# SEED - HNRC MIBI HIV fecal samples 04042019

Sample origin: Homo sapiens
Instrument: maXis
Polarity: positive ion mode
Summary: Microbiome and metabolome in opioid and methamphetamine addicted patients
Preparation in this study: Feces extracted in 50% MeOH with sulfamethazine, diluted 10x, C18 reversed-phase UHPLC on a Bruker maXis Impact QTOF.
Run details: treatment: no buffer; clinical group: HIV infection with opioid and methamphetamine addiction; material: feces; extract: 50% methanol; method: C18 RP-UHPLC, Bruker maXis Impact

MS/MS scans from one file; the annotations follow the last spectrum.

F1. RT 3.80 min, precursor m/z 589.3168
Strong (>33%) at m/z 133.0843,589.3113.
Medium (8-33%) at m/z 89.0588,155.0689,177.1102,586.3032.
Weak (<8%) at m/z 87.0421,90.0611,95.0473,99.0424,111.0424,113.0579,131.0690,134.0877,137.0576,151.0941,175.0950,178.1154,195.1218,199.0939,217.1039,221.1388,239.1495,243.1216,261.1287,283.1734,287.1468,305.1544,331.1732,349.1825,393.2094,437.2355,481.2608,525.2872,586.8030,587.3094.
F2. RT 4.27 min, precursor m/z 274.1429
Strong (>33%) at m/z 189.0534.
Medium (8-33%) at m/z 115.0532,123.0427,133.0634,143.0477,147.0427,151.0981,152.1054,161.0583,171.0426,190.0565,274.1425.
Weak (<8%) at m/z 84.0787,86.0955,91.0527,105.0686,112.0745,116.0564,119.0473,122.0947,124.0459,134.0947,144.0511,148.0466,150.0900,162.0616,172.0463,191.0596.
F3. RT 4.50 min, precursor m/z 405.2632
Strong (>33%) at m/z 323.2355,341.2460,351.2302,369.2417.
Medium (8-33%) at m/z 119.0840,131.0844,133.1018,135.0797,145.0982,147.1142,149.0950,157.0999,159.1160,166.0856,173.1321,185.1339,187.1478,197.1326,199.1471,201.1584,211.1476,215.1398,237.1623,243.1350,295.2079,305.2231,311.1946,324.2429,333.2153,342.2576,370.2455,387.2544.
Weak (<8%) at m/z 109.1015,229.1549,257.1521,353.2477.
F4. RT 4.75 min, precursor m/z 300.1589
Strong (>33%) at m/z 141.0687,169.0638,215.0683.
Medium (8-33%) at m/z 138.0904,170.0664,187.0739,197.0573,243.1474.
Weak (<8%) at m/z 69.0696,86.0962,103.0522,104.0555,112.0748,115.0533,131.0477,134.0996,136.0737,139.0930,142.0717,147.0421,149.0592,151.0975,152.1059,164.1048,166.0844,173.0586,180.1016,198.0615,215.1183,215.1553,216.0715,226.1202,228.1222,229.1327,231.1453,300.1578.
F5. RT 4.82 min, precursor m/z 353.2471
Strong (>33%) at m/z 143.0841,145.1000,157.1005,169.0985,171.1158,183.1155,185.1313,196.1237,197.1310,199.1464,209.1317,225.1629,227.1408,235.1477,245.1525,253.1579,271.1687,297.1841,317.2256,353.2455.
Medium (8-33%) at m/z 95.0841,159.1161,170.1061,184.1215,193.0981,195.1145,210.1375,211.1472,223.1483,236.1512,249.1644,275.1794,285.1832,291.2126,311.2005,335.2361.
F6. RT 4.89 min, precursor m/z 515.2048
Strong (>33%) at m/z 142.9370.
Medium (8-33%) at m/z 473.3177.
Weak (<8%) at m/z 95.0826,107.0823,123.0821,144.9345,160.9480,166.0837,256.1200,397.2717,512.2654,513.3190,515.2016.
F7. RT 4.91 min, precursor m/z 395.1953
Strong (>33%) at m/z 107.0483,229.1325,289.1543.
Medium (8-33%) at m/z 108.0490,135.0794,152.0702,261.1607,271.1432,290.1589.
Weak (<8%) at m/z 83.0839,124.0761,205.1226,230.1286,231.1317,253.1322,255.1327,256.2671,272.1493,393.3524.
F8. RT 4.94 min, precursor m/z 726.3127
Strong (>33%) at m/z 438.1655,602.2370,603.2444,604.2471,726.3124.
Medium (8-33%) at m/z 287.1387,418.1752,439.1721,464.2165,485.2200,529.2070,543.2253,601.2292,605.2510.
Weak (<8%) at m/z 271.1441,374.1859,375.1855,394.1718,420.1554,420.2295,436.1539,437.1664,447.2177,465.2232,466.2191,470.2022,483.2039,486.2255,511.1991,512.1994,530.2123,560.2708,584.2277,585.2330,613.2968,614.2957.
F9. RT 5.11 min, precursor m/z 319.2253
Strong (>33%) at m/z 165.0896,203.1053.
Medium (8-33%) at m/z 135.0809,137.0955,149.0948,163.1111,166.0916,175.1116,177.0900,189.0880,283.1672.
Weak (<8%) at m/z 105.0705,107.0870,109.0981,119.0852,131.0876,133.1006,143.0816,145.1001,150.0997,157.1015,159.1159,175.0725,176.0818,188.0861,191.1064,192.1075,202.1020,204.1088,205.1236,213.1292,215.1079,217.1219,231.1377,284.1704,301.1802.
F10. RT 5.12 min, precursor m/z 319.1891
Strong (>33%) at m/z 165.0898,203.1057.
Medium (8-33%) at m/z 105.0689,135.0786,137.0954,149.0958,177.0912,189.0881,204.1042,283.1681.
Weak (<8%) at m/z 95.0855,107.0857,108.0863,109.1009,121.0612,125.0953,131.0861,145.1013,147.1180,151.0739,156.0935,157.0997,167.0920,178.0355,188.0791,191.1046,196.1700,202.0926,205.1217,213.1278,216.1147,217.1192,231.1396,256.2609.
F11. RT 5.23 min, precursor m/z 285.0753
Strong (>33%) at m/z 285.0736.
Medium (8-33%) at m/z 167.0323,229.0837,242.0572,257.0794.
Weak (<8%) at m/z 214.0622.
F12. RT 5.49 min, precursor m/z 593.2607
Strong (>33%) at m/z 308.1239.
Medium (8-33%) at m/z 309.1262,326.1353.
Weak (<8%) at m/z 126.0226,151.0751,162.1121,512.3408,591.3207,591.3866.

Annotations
F1 (589.3168): No annotation.
F2 (274.1429): The ion is C16H20NO3+.
F3 (405.2632): C24H36O5, [M+H]+: 3a-7,12-diketo-cholanic-acid or an isomer (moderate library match). CC(CCC(=O)O)C1CCC2C3C(=O)CC4CC(O)CCC4(C)C3CC(=O)C12C
F4 (300.1589): The ion is C18H22NO3+.
F5 (353.2471): Main product ions: 245.1525 C16H21O2+, 235.1477 C18H19+, 145.1000 C11H13+, 143.0841 C11H11+. The ion is C24H33O2+. Possibly formed in the source.
F6 (515.2048): No annotation.
F7 (395.1953): C23H27N2O4+; most likely C23H26N2O4 as [M+H]+. No structure assigned.
F8 (726.3127): No annotation.
F9 (319.2253): The ion is C20H31O3+.
Chance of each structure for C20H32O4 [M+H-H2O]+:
  CC1(C(=O)O)CCCC2(C)C3CCC4CC3(CCC12)CC4(O)CO (22%)
  none of these (78%)
F10 (319.1891): C19H27O4+; most likely C19H26O4 as [M+H]+. No structure assigned.
F11 (285.0753): C16H13O5+; most likely C16H12O5 as [M+H]+. No structure assigned.
Chance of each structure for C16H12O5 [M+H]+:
  Prunetin, COc1cc(O)c2c(=O)c(-c3ccc(O)cc3)coc2c1 (23%)
  4,5-dihydroxy-7-methoxy-3-phenylchromen-2-one, COc1cc(O)c2c(O)c(-c3ccccc3)c(=O)oc2c1 (4%)
  none of these (73%)
F12 (593.2607): The ion is C34H38N2NaO6+.
